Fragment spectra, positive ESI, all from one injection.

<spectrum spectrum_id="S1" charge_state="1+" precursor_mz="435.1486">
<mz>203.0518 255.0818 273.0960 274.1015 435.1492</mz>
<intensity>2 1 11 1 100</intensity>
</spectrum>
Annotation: Likely formula C16H28O12 ([M+Na]+, ion C16H28NaO12+). Estimated probability 0.99. It comes off at 1.9 min.

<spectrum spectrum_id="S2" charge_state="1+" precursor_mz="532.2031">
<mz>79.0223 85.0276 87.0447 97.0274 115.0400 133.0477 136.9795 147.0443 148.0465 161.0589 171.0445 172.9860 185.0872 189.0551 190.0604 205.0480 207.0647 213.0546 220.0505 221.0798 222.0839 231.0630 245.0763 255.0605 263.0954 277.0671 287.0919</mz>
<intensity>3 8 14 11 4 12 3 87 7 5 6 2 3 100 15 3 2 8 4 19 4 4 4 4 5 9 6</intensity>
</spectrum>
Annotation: Likely formula C23H30O13 ([M+NH4]+, ion C23H34NO13+). Likely class: Organooxygen compounds. Estimated probability 0.99. It comes off at 2.4 min.
Candidates for C23H30O13 [M+NH4]+, with the chance of each: COC(=O)CCc1cc2ccoc2cc1OC1OC(COC2OCC(O)(CO)C2O)C(O)C(O)C1O (in silico): 24%; none of these: 76%

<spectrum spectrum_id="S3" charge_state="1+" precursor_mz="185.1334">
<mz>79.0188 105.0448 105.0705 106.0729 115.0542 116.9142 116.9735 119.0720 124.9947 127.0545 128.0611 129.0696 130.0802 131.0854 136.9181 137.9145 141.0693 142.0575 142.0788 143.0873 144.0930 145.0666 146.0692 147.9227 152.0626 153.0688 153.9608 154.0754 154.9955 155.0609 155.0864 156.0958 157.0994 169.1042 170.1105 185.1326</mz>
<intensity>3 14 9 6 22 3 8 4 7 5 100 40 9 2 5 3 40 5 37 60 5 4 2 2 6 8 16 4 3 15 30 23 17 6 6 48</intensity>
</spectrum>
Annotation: Ion formula C14H17+; adduct and structure open. Estimated probability 1.00. It comes off at 4.2 min.

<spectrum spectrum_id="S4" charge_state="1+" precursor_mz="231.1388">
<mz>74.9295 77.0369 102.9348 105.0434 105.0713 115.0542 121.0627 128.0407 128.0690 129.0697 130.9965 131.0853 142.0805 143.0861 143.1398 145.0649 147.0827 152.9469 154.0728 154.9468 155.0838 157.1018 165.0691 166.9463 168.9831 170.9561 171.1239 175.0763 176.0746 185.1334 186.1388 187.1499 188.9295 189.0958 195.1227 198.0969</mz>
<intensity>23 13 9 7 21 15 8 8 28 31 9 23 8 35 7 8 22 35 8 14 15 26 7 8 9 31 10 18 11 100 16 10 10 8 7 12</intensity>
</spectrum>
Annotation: Ion formula C15H19O2+; adduct and structure open. Estimated probability 0.99. It comes off at 4.2 min.

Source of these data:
Acquired on: Maxis II HD Bruker q-TOF
Preparation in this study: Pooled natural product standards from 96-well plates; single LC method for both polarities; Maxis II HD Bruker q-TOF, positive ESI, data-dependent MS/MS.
Run type: standard
Data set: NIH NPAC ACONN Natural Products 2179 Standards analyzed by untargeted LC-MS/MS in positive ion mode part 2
